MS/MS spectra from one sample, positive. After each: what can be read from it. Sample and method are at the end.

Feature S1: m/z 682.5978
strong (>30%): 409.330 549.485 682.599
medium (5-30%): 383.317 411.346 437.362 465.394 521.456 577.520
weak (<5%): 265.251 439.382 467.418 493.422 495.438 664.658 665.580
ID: Lipid: TG 38:1 (C41H76O6, [M+NH4]+). RT 8.8 min.
Fragment ions: m/z 383.317 C23H43O4+ | m/z 409.330 C25H45O4+ | m/z 411.346 C25H47O4+ | m/z 437.362 C27H49O4+ | m/z 465.394 C29H53O4+ | m/z 493.422 C31H57O4+ (loss of C10H23NO2) | m/z 495.438 C31H59O4+ (loss of C10H21NO2) | m/z 521.456 C33H61O4+ (loss of C8H19NO2) | m/z 549.485 C35H65O4+ (loss of C6H15NO2) | m/z 577.520 C37H69O4+ (loss of C4H11NO2) | m/z 682.599 precursor

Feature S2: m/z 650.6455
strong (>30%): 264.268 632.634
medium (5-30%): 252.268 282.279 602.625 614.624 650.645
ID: ceramide; Cer 18:1;O2/24:0; C42H83NO3; [M+H]+. Double-bond positions are not determined. RT 8.9 min.
Fragment ions: m/z 252.268 C17H34N+ | m/z 264.268 C18H34N+ | m/z 282.279 C18H36NO+ | m/z 602.625 C41H80NO+ (loss of CH4O2) | m/z 614.624 C42H80NO+ (loss of 2 H2O) | m/z 632.634 C42H82NO2+ (loss of H2O) | m/z 650.645 precursor

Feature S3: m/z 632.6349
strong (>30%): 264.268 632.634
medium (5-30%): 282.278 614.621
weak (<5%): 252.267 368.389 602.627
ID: Composition C42H82NO2+; not identified further. RT 8.9 min.
Fragment ions: m/z 252.267 C17H34N+ | m/z 264.268 C18H34N+ | m/z 282.278 C18H36NO+ | m/z 602.627 C41H80NO+ (loss of CH2O) | m/z 614.621 C42H80NO+ (loss of H2O) | m/z 632.634 precursor

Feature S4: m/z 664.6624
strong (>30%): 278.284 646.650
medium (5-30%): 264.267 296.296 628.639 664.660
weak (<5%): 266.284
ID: C43H86NO3+; most likely C43H85NO3 as [M+H]+. No structure assigned. RT 9.0 min.
Fragment ions: m/z 264.267 C18H34N+ | m/z 278.284 C19H36N+ | m/z 296.296 C19H38NO+ | m/z 628.639 C43H82NO+ (loss of 2 H2O) | m/z 646.650 C43H84NO2+ (loss of H2O) | m/z 664.660 precursor

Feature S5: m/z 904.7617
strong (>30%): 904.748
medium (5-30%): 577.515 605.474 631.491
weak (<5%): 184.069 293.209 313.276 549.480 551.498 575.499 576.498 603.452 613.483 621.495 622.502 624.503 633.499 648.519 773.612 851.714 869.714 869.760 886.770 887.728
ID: [M+NH4]+ of C55H98O8. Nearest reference: TG 52:4;O2; the fit is partial. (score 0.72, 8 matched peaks). RT 9.0 min.
Fragment ions: m/z 293.209 C18H29O3+ | m/z 577.515 C37H69O4+ | m/z 605.474 C37H65O6+ | m/z 631.491 C39H67O6+ | m/z 887.728 C55H99O8+ (loss of NH3) | m/z 904.748 precursor

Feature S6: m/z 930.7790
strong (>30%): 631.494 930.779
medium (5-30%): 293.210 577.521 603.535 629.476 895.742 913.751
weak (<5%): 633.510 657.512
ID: Tentative composition C57H104NO8+. RT 9.0 min.
Fragment ions: m/z 293.210 C18H29O3+ | m/z 603.535 C39H71O4+ | m/z 629.476 C39H65O6+ | m/z 631.494 C39H67O6+ | m/z 633.510 C39H69O6+ | m/z 657.512 C41H69O6+ | m/z 895.742 C57H99O7+ (loss of H2O + NH3) | m/z 913.751 C57H101O8+ (loss of NH3) | m/z 930.779 precursor

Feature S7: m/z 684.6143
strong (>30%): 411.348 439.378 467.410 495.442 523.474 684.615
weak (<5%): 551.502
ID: Level 3: TG 38:0 | C41H78O6 | [M+NH4]+. Sum composition; the individual chains are not resolved. RT 9.1 min.
Fragment ions: m/z 411.348 C25H47O4+ | m/z 439.378 C27H51O4+ | m/z 467.410 C29H55O4+ | m/z 495.442 C31H59O4+ (loss of C10H23NO2) | m/z 523.474 C33H63O4+ (loss of C8H19NO2) | m/z 551.502 C35H67O4+ (loss of C6H15NO2) | m/z 684.615 precursor

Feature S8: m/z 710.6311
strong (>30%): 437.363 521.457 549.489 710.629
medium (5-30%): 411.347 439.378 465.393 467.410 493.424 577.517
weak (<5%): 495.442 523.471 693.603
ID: [M+NH4]+ of TG 40:1, C43H80O6 (rule-based lipid annotation). Sum composition; the individual chains are not resolved. RT 9.2 min.
Fragment ions: m/z 411.347 C25H47O4+ | m/z 437.363 C27H49O4+ | m/z 439.378 C27H51O4+ | m/z 465.393 C29H53O4+ | m/z 467.410 C29H55O4+ | m/z 493.424 C31H57O4+ | m/z 521.457 C33H61O4+ (loss of C10H23NO2) | m/z 523.471 C33H63O4+ (loss of C10H21NO2) | m/z 549.489 C35H65O4+ (loss of C8H19NO2) | m/z 577.517 C37H69O4+ (loss of C6H15NO2) | m/z 710.629 precursor

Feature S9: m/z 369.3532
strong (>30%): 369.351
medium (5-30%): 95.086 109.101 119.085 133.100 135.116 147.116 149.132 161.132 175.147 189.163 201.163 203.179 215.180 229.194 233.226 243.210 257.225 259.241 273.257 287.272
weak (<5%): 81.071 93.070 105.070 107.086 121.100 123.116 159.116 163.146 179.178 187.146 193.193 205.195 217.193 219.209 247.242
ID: Composition C27H45+; not identified further. Likely class: Steroids and steroid derivatives. RT 9.2 min.
Fragment ions: m/z 81.071 C6H9+ | m/z 93.070 C7H9+ | m/z 95.086 C7H11+ | m/z 105.070 C8H9+ | m/z 107.086 C8H11+ | m/z 109.101 C8H13+ | m/z 119.085 C9H11+ | m/z 121.100 C9H13+ | m/z 123.116 C9H15+ | m/z 133.100 C10H13+ | m/z 135.116 C10H15+ | m/z 147.116 C11H15+ | m/z 149.132 C11H17+ | m/z 159.116 C12H15+ | m/z 161.132 C12H17+ | m/z 163.146 C12H19+ | m/z 175.147 C13H19+ (loss of C14H26) | m/z 179.178 C13H23+ (loss of C14H22) | m/z 187.146 C14H19+ (loss of C13H26) | m/z 189.163 C14H21+ (loss of C13H24) | m/z 193.193 C14H25+ (loss of C13H20) | m/z 201.163 C15H21+ (loss of C12H24) | m/z 203.179 C15H23+ (loss of C12H22) | m/z 205.195 C15H25+ (loss of C12H20) | m/z 215.180 C16H23+ (loss of C11H22) | m/z 217.193 C16H25+ (loss of C11H20) | m/z 219.209 C16H27+ (loss of C11H18) | m/z 229.194 C17H25+ (loss of C10H20) | m/z 233.226 C17H29+ (loss of C10H16) | m/z 243.210 C18H27+ (loss of C9H18) | m/z 247.242 C18H31+ (loss of C9H14) | m/z 257.225 C19H29+ (loss of C8H16) | m/z 259.241 C19H31+ (loss of C8H14) | m/z 273.257 C20H33+ (loss of C7H12) | m/z 287.272 C21H35+ (loss of C6H10) | m/z 369.351 precursor

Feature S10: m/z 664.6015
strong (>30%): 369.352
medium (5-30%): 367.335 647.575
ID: CE 18:3, C45H74O2, [M+NH4]+; cholesteryl ester by its class-specific fragments. Double-bond position and branching are not determined. RT 9.2 min.
Fragment ions: m/z 367.335 C27H43+ | m/z 369.352 C27H45+ | m/z 647.575 C45H75O2+ (loss of NH3)

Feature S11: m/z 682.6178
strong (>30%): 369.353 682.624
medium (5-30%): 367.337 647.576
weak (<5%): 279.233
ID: [M+NH4]+ of CE 18:2;O, C45H76O3. RT 9.3 min.
Fragment ions: m/z 367.337 C27H43+ | m/z 369.353 C27H45+ | m/z 647.576 C45H75O2+ (loss of H2O + NH3)

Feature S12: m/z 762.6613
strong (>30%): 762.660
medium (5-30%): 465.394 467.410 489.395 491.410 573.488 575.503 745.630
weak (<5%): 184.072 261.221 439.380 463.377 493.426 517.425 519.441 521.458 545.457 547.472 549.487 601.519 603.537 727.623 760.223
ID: triacylglycerol; TG 44:3; C47H84O6; [M+NH4]+. Sum composition; the individual chains are not resolved. RT 9.4 min.
Fragment ions: m/z 261.221 C18H29O+ | m/z 463.377 C29H51O4+ | m/z 465.394 C29H53O4+ | m/z 467.410 C29H55O4+ | m/z 489.395 C31H53O4+ | m/z 491.410 C31H55O4+ | m/z 493.426 C31H57O4+ | m/z 517.425 C33H57O4+ | m/z 519.441 C33H59O4+ | m/z 521.458 C33H61O4+ | m/z 545.457 C35H61O4+ | m/z 547.472 C35H63O4+ | m/z 549.487 C35H65O4+ | m/z 573.488 C37H65O4+ (loss of C10H23NO2) | m/z 575.503 C37H67O4+ (loss of C10H21NO2) | m/z 601.519 C39H69O4+ (loss of C8H19NO2) | m/z 603.537 C39H71O4+ (loss of C8H17NO2) | m/z 727.623 C47H83O5+ (loss of H2O + NH3) | m/z 745.630 C47H85O6+ (loss of NH3) | m/z 762.660 precursor

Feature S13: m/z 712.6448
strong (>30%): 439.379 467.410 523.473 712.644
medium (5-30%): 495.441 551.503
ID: [M+NH4]+ of TG 40:0, C43H82O6 (rule-based lipid annotation). RT 9.4 min.
Fragment ions: m/z 439.379 C27H51O4+ | m/z 467.410 C29H55O4+ | m/z 495.441 C31H59O4+ | m/z 523.473 C33H63O4+ (loss of C10H23NO2) | m/z 551.503 C35H67O4+ (loss of C8H19NO2) | m/z 712.644 precursor

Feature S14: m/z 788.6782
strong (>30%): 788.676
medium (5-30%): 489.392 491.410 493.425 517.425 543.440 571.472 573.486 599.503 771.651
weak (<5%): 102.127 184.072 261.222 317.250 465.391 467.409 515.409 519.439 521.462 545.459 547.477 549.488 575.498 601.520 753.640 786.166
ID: triacylglycerol; TG 46:4; C49H86O6; [M+NH4]+. Sum composition; the individual chains are not resolved. RT 9.4 min.
Fragment ions: m/z 261.222 C18H29O+ | m/z 465.391 C29H53O4+ | m/z 467.409 C29H55O4+ | m/z 489.392 C31H53O4+ | m/z 491.410 C31H55O4+ | m/z 493.425 C31H57O4+ | m/z 515.409 C33H55O4+ | m/z 517.425 C33H57O4+ | m/z 519.439 C33H59O4+ | m/z 543.440 C35H59O4+ | m/z 545.459 C35H61O4+ | m/z 549.488 C35H65O4+ | m/z 571.472 C37H63O4+ | m/z 573.486 C37H65O4+ | m/z 575.498 C37H67O4+ | m/z 599.503 C39H67O4+ (loss of C10H23NO2) | m/z 601.520 C39H69O4+ (loss of C10H21NO2) | m/z 753.640 C49H85O5+ (loss of H2O + NH3) | m/z 771.651 C49H87O6+ (loss of NH3) | m/z 788.676 precursor

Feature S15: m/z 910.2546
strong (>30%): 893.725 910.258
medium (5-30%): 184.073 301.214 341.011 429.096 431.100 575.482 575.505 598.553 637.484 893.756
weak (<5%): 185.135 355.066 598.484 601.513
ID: No annotation. RT 9.4 min.

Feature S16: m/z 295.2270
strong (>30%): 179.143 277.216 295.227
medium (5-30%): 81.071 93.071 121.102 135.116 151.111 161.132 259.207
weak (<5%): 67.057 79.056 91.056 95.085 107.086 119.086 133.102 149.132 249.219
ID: Composition C18H31O3+; not identified further. RT 9.5 min.
Fragment ions: m/z 93.071 C7H9+ | m/z 121.102 C9H13+ (loss of C9H18O3) | m/z 135.116 C10H15+ (loss of C8H16O3) | m/z 151.111 C10H15O+ (loss of C8H16O2) | m/z 161.132 C12H17+ (loss of C6H14O3) | m/z 179.143 C12H19O+ (loss of C6H12O2) | m/z 259.207 C18H27O+ (loss of 2 H2O) | m/z 277.216 C18H29O2+ (loss of H2O) | m/z 295.227 precursor

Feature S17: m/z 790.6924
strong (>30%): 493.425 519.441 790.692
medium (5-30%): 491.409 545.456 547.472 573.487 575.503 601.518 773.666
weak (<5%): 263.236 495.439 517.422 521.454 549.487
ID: Lipid: TG 46:3 (C49H88O6, [M+NH4]+). Only the total of carbons and double bonds is known. RT 9.6 min.
Fragment ions: m/z 491.409 C31H55O4+ | m/z 493.425 C31H57O4+ | m/z 495.439 C31H59O4+ | m/z 517.422 C33H57O4+ | m/z 519.441 C33H59O4+ | m/z 545.456 C35H61O4+ | m/z 547.472 C35H63O4+ | m/z 549.487 C35H65O4+ | m/z 573.487 C37H65O4+ | m/z 575.503 C37H67O4+ | m/z 601.518 C39H69O4+ (loss of C10H23NO2) | m/z 773.666 C49H89O6+ (loss of NH3) | m/z 790.692 precursor

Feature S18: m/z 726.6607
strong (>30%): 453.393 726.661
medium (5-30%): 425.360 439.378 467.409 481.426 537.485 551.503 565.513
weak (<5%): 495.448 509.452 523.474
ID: Lipid: TG 41:0 (C44H84O6, [M+NH4]+). RT 9.7 min.
Fragment ions: m/z 425.360 C26H49O4+ | m/z 439.378 C27H51O4+ | m/z 453.393 C28H53O4+ | m/z 467.409 C29H55O4+ | m/z 481.426 C30H57O4+ | m/z 509.452 C32H61O4+ | m/z 523.474 C33H63O4+ | m/z 537.485 C34H65O4+ (loss of C10H23NO2) | m/z 551.503 C35H67O4+ (loss of C9H21NO2) | m/z 726.661 precursor

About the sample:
Sample origin: Homo sapiens
Material: plasma
Project: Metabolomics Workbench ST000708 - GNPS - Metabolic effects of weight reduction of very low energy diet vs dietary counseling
